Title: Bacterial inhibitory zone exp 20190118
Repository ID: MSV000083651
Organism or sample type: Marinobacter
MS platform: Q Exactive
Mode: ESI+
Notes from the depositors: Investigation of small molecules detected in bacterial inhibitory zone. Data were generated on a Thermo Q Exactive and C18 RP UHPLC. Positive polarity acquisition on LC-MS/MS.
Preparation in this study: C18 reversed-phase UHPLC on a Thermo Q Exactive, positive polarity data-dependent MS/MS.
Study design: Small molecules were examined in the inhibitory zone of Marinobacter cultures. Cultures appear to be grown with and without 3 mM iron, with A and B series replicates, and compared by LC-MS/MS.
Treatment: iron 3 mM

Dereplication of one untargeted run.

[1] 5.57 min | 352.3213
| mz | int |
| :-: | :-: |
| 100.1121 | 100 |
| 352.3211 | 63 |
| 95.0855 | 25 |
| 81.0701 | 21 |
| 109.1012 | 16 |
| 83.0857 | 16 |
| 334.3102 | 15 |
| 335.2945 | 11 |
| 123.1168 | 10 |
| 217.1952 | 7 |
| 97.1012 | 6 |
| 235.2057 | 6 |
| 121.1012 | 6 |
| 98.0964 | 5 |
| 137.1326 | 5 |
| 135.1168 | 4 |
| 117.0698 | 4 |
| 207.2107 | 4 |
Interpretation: C22H42NO2+; most likely C22H41NO2 as [M+H]+. No structure assigned.
Assigned peaks: 81.0701 = C6H9+; 83.0857 = C6H11+; 95.0855 = C7H11+; 97.1012 = C7H13+; 98.0964 = C6H12N+; 100.1121 = C6H14N+; 109.1012 = C8H13+; 121.1012 = C9H13+; 123.1168 = C9H15+; 135.1168 = C10H15+; 137.1326 = C10H17+; 235.2057 = C16H27O+; 334.3102 = C22H40NO+ (loss of H2O); 335.2945 = C22H39O2+ (loss of NH3); 352.3211 = C22H42NO2+ (precursor)

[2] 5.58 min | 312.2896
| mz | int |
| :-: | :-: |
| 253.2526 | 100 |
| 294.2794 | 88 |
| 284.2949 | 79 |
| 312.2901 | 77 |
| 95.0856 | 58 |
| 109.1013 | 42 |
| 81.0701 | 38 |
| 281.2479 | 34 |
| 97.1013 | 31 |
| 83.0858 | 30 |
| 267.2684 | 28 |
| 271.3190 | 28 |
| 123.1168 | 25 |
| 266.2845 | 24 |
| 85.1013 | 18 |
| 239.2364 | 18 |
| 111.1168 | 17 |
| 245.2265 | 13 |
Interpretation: C19H38NO2+; most likely C19H37NO2 as [M+H]+. No structure assigned.
Assigned peaks: 81.0701 = C6H9+; 83.0858 = C6H11+; 85.1013 = C6H13+; 95.0856 = C7H11+; 97.1013 = C7H13+; 109.1013 = C8H13+; 111.1168 = C8H15+; 123.1168 = C9H15+; 239.2364 = C16H31O+ (loss of C3H7NO); 245.2265 = C18H29+ (loss of CH9NO2); 253.2526 = C17H33O+ (loss of C2H5NO); 266.2845 = C18H36N+ (loss of CH2O2); 267.2684 = C18H35O+ (loss of CH3NO); 281.2479 = C18H33O2+ (loss of CH5N); 284.2949 = C18H38NO+ (loss of CO); 294.2794 = C19H36NO+ (loss of H2O); 312.2901 = C19H38NO2+ (precursor)

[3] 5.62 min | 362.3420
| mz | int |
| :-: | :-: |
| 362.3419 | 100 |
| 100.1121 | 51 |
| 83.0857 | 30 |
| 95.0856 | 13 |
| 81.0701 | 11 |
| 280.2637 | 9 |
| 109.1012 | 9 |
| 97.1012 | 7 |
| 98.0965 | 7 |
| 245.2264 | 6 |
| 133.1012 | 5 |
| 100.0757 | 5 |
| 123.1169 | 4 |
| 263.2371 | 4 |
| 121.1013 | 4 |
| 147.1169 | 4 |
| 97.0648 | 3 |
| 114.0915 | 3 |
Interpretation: Ion formula C24H44NO+; adduct and structure open.
Assigned peaks: 81.0701 = C6H9+; 83.0857 = C6H11+; 95.0856 = C7H11+; 97.0648 = C6H9O+; 97.1012 = C7H13+; 98.0965 = C6H12N+; 100.0757 = C5H10NO+; 100.1121 = C6H14N+; 109.1012 = C8H13+; 114.0915 = C6H12NO+; 121.1013 = C9H13+; 123.1169 = C9H15+; 133.1012 = C10H13+; 147.1169 = C11H15+; 245.2264 = C18H29+; 263.2371 = C18H31O+ (loss of C6H13N); 280.2637 = C18H34NO+ (loss of C6H10); 362.3419 = C24H44NO+ (precursor)

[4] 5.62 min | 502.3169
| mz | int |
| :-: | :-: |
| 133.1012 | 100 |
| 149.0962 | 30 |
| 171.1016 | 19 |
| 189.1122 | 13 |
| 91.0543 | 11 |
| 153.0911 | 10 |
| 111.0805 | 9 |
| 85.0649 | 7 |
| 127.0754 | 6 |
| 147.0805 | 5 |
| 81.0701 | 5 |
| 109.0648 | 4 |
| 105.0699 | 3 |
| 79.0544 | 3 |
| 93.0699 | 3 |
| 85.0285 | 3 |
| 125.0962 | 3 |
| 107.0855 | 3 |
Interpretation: C29H40O6, [M+NH4]+: CCCc1ccc(C2OC(C(O)CO)C3OC(c4ccc(CCC)cc4)OC(CCC)C3O2)cc1 or an isomer (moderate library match). Class: Benzenoids / Benzene and substituted derivatives.
Assigned peaks: 79.0544 = C6H7+; 85.0649 = C5H9O+; 91.0543 = C7H7+; 105.0699 = C8H9+; 109.0648 = C7H9O+; 133.1012 = C10H13+; 147.0805 = C10H11O+; 149.0962 = C10H13O+; 153.0911 = C9H13O2+; 171.1016 = C9H15O3+; 189.1122 = C9H17O4+

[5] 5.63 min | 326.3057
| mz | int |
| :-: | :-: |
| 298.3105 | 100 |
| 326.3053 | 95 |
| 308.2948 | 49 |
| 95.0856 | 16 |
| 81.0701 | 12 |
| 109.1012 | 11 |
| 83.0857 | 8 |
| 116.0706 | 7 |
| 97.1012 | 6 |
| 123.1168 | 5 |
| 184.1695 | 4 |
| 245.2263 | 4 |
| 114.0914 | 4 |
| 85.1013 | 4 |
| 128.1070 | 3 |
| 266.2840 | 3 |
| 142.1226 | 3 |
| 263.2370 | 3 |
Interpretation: C20H40NO2+; most likely C20H39NO2 as [M+H]+. No structure assigned.
Assigned peaks: 81.0701 = C6H9+; 83.0857 = C6H11+; 95.0856 = C7H11+; 97.1012 = C7H13+; 109.1012 = C8H13+; 116.0706 = C5H10NO2+; 123.1168 = C9H15+; 184.1695 = C11H22NO+; 298.3105 = C19H40NO+ (loss of CO); 308.2948 = C20H38NO+ (loss of H2O); 326.3053 = C20H40NO2+ (precursor)

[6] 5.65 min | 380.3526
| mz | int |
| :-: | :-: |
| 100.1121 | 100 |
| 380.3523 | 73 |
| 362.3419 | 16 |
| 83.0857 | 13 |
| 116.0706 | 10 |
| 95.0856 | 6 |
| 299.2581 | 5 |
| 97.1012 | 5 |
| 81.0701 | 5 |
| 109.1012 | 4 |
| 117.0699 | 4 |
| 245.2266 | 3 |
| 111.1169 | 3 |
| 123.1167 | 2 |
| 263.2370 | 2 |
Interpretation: Ion formula C24H46NO2+; adduct and structure open.
Assigned peaks: 81.0701 = C6H9+; 83.0857 = C6H11+; 95.0856 = C7H11+; 97.1012 = C7H13+; 100.1121 = C6H14N+; 109.1012 = C8H13+; 116.0706 = C5H10NO2+; 117.0699 = C9H9+; 362.3419 = C24H44NO+ (loss of H2O); 380.3523 = C24H46NO2+ (precursor)

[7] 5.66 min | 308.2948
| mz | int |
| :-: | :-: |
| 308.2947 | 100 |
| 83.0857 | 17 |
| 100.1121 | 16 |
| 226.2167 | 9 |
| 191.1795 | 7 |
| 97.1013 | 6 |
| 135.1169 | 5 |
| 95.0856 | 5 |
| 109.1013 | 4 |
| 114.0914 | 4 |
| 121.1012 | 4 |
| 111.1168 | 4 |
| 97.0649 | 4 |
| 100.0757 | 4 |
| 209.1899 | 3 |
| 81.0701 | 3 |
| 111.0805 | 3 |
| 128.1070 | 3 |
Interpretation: Ion formula C20H38NO+; adduct and structure open.
Assigned peaks: 81.0701 = C6H9+; 83.0857 = C6H11+; 95.0856 = C7H11+; 97.0649 = C6H9O+; 97.1013 = C7H13+; 100.0757 = C5H10NO+; 100.1121 = C6H14N+; 109.1013 = C8H13+; 111.0805 = C7H11O+; 111.1168 = C8H15+; 114.0914 = C6H12NO+; 121.1012 = C9H13+; 128.1070 = C7H14NO+; 135.1169 = C10H15+; 191.1795 = C14H23+; 209.1899 = C14H25O+ (loss of C6H13N); 226.2167 = C14H28NO+ (loss of C6H10); 308.2947 = C20H38NO+ (precursor)

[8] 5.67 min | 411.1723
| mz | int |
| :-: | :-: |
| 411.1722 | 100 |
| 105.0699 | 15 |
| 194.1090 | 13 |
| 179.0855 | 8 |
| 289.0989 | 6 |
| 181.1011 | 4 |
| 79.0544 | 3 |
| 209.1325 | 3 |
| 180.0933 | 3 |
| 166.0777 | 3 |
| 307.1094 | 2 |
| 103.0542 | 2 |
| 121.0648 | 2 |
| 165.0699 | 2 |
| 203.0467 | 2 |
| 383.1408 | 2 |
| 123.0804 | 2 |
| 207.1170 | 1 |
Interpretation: C24H28O4P+; most likely C24H27O4P as [M+H]+. No structure assigned. Likely class: Organic phosphoric acids and derivatives.
Assigned peaks: 79.0544 = C6H7+; 103.0542 = C8H7+; 105.0699 = C8H9+; 121.0648 = C8H9O+; 165.0699 = C13H9+; 166.0777 = C13H10+•; 179.0855 = C14H11+; 180.0933 = C14H12+•; 181.1011 = C14H13+; 194.1090 = C15H14+•; 203.0467 = C8H12O4P+; 207.1170 = C16H15+; 209.1325 = C16H17+; 289.0989 = C16H18O3P+; 307.1094 = C16H20O4P+; 383.1408 = C22H24O4P+ (loss of C2H4); 411.1722 = C24H28O4P+ (precursor)

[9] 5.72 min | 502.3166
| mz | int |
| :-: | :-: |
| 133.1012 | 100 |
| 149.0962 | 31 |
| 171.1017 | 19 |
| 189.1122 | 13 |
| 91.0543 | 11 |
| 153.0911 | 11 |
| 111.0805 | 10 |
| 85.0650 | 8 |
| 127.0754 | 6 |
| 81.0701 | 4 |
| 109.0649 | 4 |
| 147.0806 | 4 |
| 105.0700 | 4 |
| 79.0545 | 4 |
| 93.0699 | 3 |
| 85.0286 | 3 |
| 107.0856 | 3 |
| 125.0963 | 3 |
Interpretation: C29H40O6, [M+NH4]+: CCCc1ccc(C2OC(C(O)CO)C3OC(c4ccc(CCC)cc4)OC(CCC)C3O2)cc1 or an isomer (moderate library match). Compound class: Benzenoids / Benzene and substituted derivatives.
Assigned peaks: 79.0545 = C6H7+; 85.0650 = C5H9O+; 91.0543 = C7H7+; 105.0700 = C8H9+; 109.0649 = C7H9O+; 133.1012 = C10H13+; 147.0806 = C10H11O+; 149.0962 = C10H13O+; 153.0911 = C9H13O2+; 171.1017 = C9H15O3+; 189.1122 = C9H17O4+

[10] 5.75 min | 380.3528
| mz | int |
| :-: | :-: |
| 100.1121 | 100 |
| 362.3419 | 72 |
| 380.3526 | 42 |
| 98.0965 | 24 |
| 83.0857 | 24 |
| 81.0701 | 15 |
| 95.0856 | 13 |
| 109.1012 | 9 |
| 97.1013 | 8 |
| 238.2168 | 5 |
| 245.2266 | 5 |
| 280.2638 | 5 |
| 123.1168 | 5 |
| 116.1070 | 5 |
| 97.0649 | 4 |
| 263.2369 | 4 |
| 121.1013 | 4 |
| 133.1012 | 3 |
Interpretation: Ion formula C24H46NO2+; adduct and structure open. Likely class: Fatty Acyls.
Assigned peaks: 81.0701 = C6H9+; 83.0857 = C6H11+; 95.0856 = C7H11+; 97.0649 = C6H9O+; 97.1013 = C7H13+; 98.0965 = C6H12N+; 100.1121 = C6H14N+; 109.1012 = C8H13+; 116.1070 = C6H14NO+; 123.1168 = C9H15+; 238.2168 = C15H28NO+; 280.2638 = C18H34NO+; 362.3419 = C24H44NO+ (loss of H2O); 380.3526 = C24H46NO2+ (precursor)

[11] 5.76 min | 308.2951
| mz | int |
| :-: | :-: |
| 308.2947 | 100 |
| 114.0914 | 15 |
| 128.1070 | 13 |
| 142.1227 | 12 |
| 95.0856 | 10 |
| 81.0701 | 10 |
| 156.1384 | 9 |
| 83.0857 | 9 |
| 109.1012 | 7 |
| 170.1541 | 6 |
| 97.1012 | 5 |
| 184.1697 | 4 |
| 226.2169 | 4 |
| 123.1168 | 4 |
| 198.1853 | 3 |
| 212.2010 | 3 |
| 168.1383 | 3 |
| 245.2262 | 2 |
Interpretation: Ion formula C20H38NO+; adduct and structure open. Likely class: Fatty Acyls.
Assigned peaks: 81.0701 = C6H9+; 83.0857 = C6H11+; 95.0856 = C7H11+; 97.1012 = C7H13+; 109.1012 = C8H13+; 114.0914 = C6H12NO+; 123.1168 = C9H15+; 128.1070 = C7H14NO+; 142.1227 = C8H16NO+; 156.1384 = C9H18NO+; 168.1383 = C10H18NO+; 170.1541 = C10H20NO+; 184.1697 = C11H22NO+; 198.1853 = C12H24NO+; 212.2010 = C13H26NO+ (loss of C7H12); 226.2169 = C14H28NO+ (loss of C6H10); 245.2262 = C18H29+ (loss of C2H9NO); 308.2947 = C20H38NO+ (precursor)

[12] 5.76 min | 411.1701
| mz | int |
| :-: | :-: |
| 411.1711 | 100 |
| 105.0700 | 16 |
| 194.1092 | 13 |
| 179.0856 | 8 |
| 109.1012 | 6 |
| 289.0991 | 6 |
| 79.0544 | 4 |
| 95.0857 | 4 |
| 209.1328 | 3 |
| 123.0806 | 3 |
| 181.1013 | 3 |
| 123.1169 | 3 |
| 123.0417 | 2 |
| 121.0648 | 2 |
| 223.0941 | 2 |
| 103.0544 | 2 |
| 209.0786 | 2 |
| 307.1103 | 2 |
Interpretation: [M+H]+ of C24H27O4P. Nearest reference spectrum Trixylyl phosphate, Cc1cc(C)cc(OP(=O)(Oc2ccc(C)cc2C)Oc2cccc(C)c2C)c1; the fit is partial, so an isomer is as likely.
Assigned peaks: 79.0544 = C6H7+; 103.0544 = C8H7+; 105.0700 = C8H9+; 121.0648 = C8H9O+; 179.0856 = C14H11+; 181.1013 = C14H13+; 194.1092 = C15H14+•; 209.1328 = C16H17+; 289.0991 = C16H18O3P+; 411.1711 = C24H28O4P+ (precursor)

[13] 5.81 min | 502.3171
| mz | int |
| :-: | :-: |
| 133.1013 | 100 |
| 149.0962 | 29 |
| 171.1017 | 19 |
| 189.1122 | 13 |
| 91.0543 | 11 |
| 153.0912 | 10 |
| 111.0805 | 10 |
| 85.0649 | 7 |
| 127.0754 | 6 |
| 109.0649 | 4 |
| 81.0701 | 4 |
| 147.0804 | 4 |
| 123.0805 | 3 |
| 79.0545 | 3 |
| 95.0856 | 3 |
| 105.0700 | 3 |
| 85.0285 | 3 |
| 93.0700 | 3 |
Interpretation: [M+NH4]+ of C29H40O6; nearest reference CCCc1ccc(C2OC(C(O)CO)C3OC(c4ccc(CCC)cc4)OC(CCC)C3O2)cc1, or a close isomer. Belongs to Benzene and substituted derivatives.
Assigned peaks: 79.0545 = C6H7+; 85.0649 = C5H9O+; 91.0543 = C7H7+; 105.0700 = C8H9+; 109.0649 = C7H9O+; 133.1013 = C10H13+; 147.0804 = C10H11O+; 149.0962 = C10H13O+; 153.0912 = C9H13O2+; 171.1017 = C9H15O3+; 189.1122 = C9H17O4+

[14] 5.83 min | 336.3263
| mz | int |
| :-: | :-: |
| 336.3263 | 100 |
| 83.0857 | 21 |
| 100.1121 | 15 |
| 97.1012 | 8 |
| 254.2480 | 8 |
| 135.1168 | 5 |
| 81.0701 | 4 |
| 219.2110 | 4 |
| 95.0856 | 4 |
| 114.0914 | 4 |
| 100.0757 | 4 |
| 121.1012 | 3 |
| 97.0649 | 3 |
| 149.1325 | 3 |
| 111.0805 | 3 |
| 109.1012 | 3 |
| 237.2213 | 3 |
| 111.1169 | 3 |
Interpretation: C22H42NO+; most likely C22H41NO as [M+H]+. No structure assigned.
Assigned peaks: 81.0701 = C6H9+; 83.0857 = C6H11+; 95.0856 = C7H11+; 97.0649 = C6H9O+; 97.1012 = C7H13+; 100.0757 = C5H10NO+; 100.1121 = C6H14N+; 109.1012 = C8H13+; 111.0805 = C7H11O+; 111.1169 = C8H15+; 114.0914 = C6H12NO+; 121.1012 = C9H13+; 135.1168 = C10H15+; 149.1325 = C11H17+; 219.2110 = C16H27+; 237.2213 = C16H29O+ (loss of C6H13N); 254.2480 = C16H32NO+ (loss of C6H10); 336.3263 = C22H42NO+ (precursor)

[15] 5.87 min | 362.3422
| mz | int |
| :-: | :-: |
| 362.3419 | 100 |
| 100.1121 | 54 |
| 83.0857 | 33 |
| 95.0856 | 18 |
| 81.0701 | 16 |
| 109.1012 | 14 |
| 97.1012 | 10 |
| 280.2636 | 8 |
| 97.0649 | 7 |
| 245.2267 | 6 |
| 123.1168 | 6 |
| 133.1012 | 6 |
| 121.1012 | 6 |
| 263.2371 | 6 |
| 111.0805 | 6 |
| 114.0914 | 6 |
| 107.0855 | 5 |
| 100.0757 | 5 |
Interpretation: Ion formula C24H44NO+; adduct and structure open.
Assigned peaks: 81.0701 = C6H9+; 83.0857 = C6H11+; 95.0856 = C7H11+; 97.0649 = C6H9O+; 97.1012 = C7H13+; 100.0757 = C5H10NO+; 100.1121 = C6H14N+; 107.0855 = C8H11+; 109.1012 = C8H13+; 111.0805 = C7H11O+; 114.0914 = C6H12NO+; 121.1012 = C9H13+; 123.1168 = C9H15+; 133.1012 = C10H13+; 245.2267 = C18H29+; 263.2371 = C18H31O+ (loss of C6H13N); 280.2636 = C18H34NO+ (loss of C6H10); 362.3419 = C24H44NO+ (precursor)

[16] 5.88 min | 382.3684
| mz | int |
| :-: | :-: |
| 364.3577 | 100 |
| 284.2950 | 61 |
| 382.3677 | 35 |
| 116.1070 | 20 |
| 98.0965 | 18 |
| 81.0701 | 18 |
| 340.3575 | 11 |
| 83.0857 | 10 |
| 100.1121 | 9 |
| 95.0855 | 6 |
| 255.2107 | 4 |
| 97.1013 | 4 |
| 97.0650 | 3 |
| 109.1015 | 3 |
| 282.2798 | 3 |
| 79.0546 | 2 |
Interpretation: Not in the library, but it fragments like amylamine-C18:0 (CCCCCCCCCCCCCCCCCC(=O)NCCCCC) offset by +27.9949 = +CO. Ion C24H48NO2+, neutral C24H47NO2. The formula is firmer than the structure.
Assigned peaks: 81.0701 = C6H9+; 83.0857 = C6H11+; 95.0855 = C7H11+; 97.1013 = C7H13+; 98.0965 = C6H12N+; 109.1015 = C8H13+; 116.1070 = C6H14NO+; 284.2950 = C18H38NO+ (loss of C6H10O); 364.3577 = C24H46NO+ (loss of H2O); 382.3677 = C24H48NO2+ (precursor)

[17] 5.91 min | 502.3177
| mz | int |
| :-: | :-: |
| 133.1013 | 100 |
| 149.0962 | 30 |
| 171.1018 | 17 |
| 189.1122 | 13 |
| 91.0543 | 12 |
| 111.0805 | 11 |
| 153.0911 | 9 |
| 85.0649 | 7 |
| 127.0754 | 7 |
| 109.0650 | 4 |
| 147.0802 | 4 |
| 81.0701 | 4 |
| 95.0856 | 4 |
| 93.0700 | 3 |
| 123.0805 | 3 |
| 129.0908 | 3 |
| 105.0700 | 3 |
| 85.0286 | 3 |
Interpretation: C29H40O6, [M+NH4]+: CCCc1ccc(C2OC(C(O)CO)C3OC(c4ccc(CCC)cc4)OC(CCC)C3O2)cc1 or an isomer (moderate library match). Belongs to Benzenoids > Benzene and substituted derivatives.
Assigned peaks: 85.0649 = C5H9O+; 91.0543 = C7H7+; 105.0700 = C8H9+; 109.0650 = C7H9O+; 133.1013 = C10H13+; 147.0802 = C10H11O+; 149.0962 = C10H13O+; 153.0911 = C9H13O2+; 171.1018 = C9H15O3+; 189.1122 = C9H17O4+

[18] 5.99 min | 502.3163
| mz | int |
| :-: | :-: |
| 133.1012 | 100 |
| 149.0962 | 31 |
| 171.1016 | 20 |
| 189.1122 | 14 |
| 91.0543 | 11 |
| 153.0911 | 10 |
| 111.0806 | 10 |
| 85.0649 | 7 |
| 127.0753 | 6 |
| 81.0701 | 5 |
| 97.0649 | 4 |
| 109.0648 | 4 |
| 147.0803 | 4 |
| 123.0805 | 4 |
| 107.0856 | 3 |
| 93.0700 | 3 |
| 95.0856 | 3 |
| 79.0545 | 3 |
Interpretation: [M+NH4]+ of C29H40O6; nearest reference CCCc1ccc(C2OC(C(O)CO)C3OC(c4ccc(CCC)cc4)OC(CCC)C3O2)cc1, or a close isomer. Belongs to Benzene and substituted derivatives.
Assigned peaks: 79.0545 = C6H7+; 85.0649 = C5H9O+; 91.0543 = C7H7+; 109.0648 = C7H9O+; 133.1012 = C10H13+; 147.0803 = C10H11O+; 149.0962 = C10H13O+; 153.0911 = C9H13O2+; 171.1016 = C9H15O3+; 189.1122 = C9H17O4+

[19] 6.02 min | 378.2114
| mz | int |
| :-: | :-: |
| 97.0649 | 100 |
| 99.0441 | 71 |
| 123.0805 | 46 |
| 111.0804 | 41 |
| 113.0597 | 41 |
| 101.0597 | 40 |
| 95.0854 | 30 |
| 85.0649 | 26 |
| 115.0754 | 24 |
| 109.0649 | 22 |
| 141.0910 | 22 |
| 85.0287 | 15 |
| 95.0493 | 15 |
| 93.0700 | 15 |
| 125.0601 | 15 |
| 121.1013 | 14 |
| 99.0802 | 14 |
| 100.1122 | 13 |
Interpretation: Ion formula C17H32NO8+; adduct and structure open.
Ranked candidates for C17H28O8 [M+NH4]+: C(OCC(COCC1CO1)(COCC1CO1)COCC1CO1)C1CO1: 0.25; not listed: 0.75
Assigned peaks: 85.0287 = C4H5O2+; 85.0649 = C5H9O+; 93.0700 = C7H9+; 95.0493 = C6H7O+; 95.0854 = C7H11+; 97.0649 = C6H9O+; 99.0441 = C5H7O2+; 99.0802 = C6H11O+; 101.0597 = C5H9O2+; 109.0649 = C7H9O+; 111.0804 = C7H11O+; 113.0597 = C6H9O2+; 115.0754 = C6H11O2+; 121.1013 = C9H13+; 125.0601 = C7H9O2+; 141.0910 = C8H13O2+

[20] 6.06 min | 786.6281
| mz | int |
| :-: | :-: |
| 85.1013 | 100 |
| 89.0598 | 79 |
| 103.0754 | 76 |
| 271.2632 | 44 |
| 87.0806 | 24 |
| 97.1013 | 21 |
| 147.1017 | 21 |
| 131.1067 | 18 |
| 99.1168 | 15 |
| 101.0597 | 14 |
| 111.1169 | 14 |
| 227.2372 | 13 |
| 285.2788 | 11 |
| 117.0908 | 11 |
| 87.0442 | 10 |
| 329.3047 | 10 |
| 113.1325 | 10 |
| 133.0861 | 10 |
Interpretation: C41H88NO12+; most likely C41H84O12 as [M+NH4]+. No structure assigned. Likely class: Organooxygen compounds.
Assigned peaks: 85.1013 = C6H13+; 87.0442 = C4H7O2+; 87.0806 = C5H11O+; 97.1013 = C7H13+; 99.1168 = C7H15+; 101.0597 = C5H9O2+; 103.0754 = C5H11O2+; 111.1169 = C8H15+; 113.1325 = C8H17+; 117.0908 = C6H13O2+; 131.1067 = C7H15O2+; 147.1017 = C7H15O3+; 227.2372 = C15H31O+; 271.2632 = C17H35O2+; 285.2788 = C18H37O2+; 329.3047 = C20H41O3+

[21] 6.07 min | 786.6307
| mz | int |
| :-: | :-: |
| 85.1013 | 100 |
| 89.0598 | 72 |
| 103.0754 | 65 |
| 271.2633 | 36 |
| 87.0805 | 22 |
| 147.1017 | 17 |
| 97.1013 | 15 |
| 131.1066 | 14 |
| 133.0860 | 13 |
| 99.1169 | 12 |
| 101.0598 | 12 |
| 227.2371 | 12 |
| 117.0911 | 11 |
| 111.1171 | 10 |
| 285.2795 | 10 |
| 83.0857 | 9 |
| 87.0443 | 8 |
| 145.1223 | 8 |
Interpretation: C41H88NO12+; most likely C41H84O12 as [M+NH4]+. No structure assigned. Likely class: Organooxygen compounds.
Assigned peaks: 83.0857 = C6H11+; 85.1013 = C6H13+; 87.0443 = C4H7O2+; 87.0805 = C5H11O+; 97.1013 = C7H13+; 99.1169 = C7H15+; 101.0598 = C5H9O2+; 103.0754 = C5H11O2+; 111.1171 = C8H15+; 117.0911 = C6H13O2+; 131.1066 = C7H15O2+; 145.1223 = C8H17O2+; 147.1017 = C7H15O3+; 227.2371 = C15H31O+; 271.2633 = C17H35O2+; 285.2795 = C18H37O2+

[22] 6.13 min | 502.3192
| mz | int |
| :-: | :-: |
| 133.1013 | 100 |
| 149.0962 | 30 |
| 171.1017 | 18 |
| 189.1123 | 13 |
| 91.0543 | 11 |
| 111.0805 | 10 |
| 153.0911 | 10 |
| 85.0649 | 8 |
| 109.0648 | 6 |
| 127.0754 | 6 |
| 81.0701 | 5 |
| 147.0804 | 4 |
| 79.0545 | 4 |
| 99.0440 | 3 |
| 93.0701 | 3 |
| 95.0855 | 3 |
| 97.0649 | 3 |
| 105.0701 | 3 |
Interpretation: Ion formula C29H44NO6+; adduct and structure open. Likely class: Benzene and substituted derivatives.
Assigned peaks: 81.0701 = C6H9+; 85.0649 = C5H9O+; 91.0543 = C7H7+; 109.0648 = C7H9O+; 111.0805 = C7H11O+; 127.0754 = C7H11O2+; 133.1013 = C10H13+; 147.0804 = C10H11O+; 149.0962 = C10H13O+; 153.0911 = C9H13O2+; 171.1017 = C9H15O3+; 189.1123 = C9H17O4+

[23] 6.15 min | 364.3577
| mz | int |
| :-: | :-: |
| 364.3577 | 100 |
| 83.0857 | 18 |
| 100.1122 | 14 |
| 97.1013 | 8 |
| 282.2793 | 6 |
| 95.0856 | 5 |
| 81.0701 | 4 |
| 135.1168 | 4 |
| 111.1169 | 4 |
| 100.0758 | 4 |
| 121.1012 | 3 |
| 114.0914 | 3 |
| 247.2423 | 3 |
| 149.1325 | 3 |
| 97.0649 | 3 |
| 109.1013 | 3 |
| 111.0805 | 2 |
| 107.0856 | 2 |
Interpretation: C24H46NO+; most likely C24H45NO as [M+H]+. No structure assigned.
Assigned peaks: 81.0701 = C6H9+; 83.0857 = C6H11+; 95.0856 = C7H11+; 97.0649 = C6H9O+; 97.1013 = C7H13+; 100.0758 = C5H10NO+; 100.1122 = C6H14N+; 107.0856 = C8H11+; 109.1013 = C8H13+; 111.0805 = C7H11O+; 111.1169 = C8H15+; 114.0914 = C6H12NO+; 121.1012 = C9H13+; 135.1168 = C10H15+; 149.1325 = C11H17+; 247.2423 = C18H31+; 282.2793 = C18H36NO+ (loss of C6H10); 364.3577 = C24H46NO+ (precursor)

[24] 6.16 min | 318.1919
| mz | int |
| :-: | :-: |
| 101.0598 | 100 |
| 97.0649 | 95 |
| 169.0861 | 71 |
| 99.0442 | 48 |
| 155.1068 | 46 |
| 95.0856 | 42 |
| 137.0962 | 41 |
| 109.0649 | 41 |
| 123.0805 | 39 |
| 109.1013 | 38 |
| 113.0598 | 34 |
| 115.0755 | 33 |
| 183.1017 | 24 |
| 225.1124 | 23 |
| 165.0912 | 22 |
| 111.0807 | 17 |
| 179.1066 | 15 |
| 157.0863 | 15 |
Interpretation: C15H28NO6+; most likely C15H24O6 as [M+NH4]+. No structure assigned.
Assigned peaks: 95.0856 = C7H11+; 97.0649 = C6H9O+; 99.0442 = C5H7O2+; 101.0598 = C5H9O2+; 109.0649 = C7H9O+; 109.1013 = C8H13+; 111.0807 = C7H11O+; 113.0598 = C6H9O2+; 115.0755 = C6H11O2+; 137.0962 = C9H13O+; 155.1068 = C9H15O2+; 157.0863 = C8H13O3+; 165.0912 = C10H13O2+; 169.0861 = C9H13O3+; 183.1017 = C10H15O3+; 225.1124 = C12H17O4+ (loss of C3H11NO2)

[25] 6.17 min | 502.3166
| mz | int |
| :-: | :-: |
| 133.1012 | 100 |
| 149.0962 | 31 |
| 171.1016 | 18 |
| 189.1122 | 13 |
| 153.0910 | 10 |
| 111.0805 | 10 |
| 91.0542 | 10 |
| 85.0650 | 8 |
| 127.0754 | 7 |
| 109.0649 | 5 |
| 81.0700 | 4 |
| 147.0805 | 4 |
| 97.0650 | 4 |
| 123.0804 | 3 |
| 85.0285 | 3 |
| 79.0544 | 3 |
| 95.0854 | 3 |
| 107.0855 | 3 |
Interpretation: [M+NH4]+ of C29H40O6; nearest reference c1cc(C2OC(CCC)C3OC(c4ccc(CCC)cc4)OC(C(O)CO)C3O2)ccc1CCC, or a close isomer. Belongs to Benzenoids / Benzene and substituted derivatives.
Assigned peaks: 79.0544 = C6H7+; 85.0650 = C5H9O+; 91.0542 = C7H7+; 109.0649 = C7H9O+; 133.1012 = C10H13+; 147.0805 = C10H11O+; 149.0962 = C10H13O+; 153.0910 = C9H13O2+; 171.1016 = C9H15O3+; 189.1122 = C9H17O4+

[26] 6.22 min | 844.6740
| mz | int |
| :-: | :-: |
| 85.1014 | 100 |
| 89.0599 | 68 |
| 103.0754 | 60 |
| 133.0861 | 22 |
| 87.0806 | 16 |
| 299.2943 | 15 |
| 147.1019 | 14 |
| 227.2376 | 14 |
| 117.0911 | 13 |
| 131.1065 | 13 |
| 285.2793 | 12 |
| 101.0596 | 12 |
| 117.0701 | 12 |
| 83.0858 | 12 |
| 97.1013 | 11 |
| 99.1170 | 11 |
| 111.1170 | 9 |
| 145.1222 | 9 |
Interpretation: C44H94NO13+; most likely C44H90O13 as [M+NH4]+. No structure assigned. Likely class: Organooxygen compounds.
Assigned peaks: 83.0858 = C6H11+; 85.1014 = C6H13+; 87.0806 = C5H11O+; 97.1013 = C7H13+; 99.1170 = C7H15+; 101.0596 = C5H9O2+; 103.0754 = C5H11O2+; 111.1170 = C8H15+; 117.0701 = C9H9+; 117.0911 = C6H13O2+; 131.1065 = C7H15O2+; 145.1222 = C8H17O2+; 147.1019 = C7H15O3+; 227.2376 = C15H31O+; 285.2793 = C18H37O2+; 299.2943 = C19H39O2+

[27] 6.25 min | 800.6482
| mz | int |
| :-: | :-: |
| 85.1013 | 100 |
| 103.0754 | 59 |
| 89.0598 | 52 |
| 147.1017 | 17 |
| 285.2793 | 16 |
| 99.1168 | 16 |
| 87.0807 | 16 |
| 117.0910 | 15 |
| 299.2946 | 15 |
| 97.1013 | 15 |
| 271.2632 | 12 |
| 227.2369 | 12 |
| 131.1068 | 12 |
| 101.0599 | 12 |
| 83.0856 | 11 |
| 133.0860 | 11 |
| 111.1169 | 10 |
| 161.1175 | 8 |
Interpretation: C42H90NO12+; most likely C42H86O12 as [M+NH4]+. No structure assigned. Likely class: Organooxygen compounds.
Assigned peaks: 83.0856 = C6H11+; 85.1013 = C6H13+; 87.0807 = C5H11O+; 97.1013 = C7H13+; 99.1168 = C7H15+; 101.0599 = C5H9O2+; 103.0754 = C5H11O2+; 111.1169 = C8H15+; 117.0910 = C6H13O2+; 131.1068 = C7H15O2+; 147.1017 = C7H15O3+; 161.1175 = C8H17O3+; 227.2369 = C15H31O+; 271.2632 = C17H35O2+; 285.2793 = C18H37O2+; 299.2946 = C19H39O2+

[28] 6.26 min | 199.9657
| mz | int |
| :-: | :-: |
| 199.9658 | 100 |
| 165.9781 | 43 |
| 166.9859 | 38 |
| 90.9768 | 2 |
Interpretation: C7H6NS3+; most likely C7H5NS3 as [M+H]+. No structure assigned.
Ranked candidates for C7H5NS3 [M+H]+: 2-(disulfanyl)-1,3-benzothiazole, SSc1nc2ccccc2s1: 0.31; not listed: 0.69
Assigned peaks: 165.9781 = C7H4NS2+ (loss of H2S); 166.9859 = C7H5NS2+•; 199.9658 = C7H6NS3+ (precursor)

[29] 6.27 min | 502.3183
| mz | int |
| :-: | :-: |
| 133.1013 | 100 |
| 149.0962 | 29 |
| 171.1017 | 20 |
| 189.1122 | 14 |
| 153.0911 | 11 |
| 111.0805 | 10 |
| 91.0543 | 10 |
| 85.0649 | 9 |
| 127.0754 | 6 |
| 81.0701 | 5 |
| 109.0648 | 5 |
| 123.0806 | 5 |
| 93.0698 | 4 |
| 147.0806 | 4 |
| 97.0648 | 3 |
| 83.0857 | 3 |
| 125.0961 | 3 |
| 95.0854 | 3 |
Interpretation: [M+NH4]+ of C29H40O6; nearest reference CCCc1ccc(C2OC(C(O)CO)C3OC(c4ccc(CCC)cc4)OC(CCC)C3O2)cc1, or a close isomer. Belongs to Benzenoids / Benzene and substituted derivatives.
Assigned peaks: 85.0649 = C5H9O+; 91.0543 = C7H7+; 109.0648 = C7H9O+; 133.1013 = C10H13+; 147.0806 = C10H11O+; 149.0962 = C10H13O+; 153.0911 = C9H13O2+; 171.1017 = C9H15O3+; 189.1122 = C9H17O4+
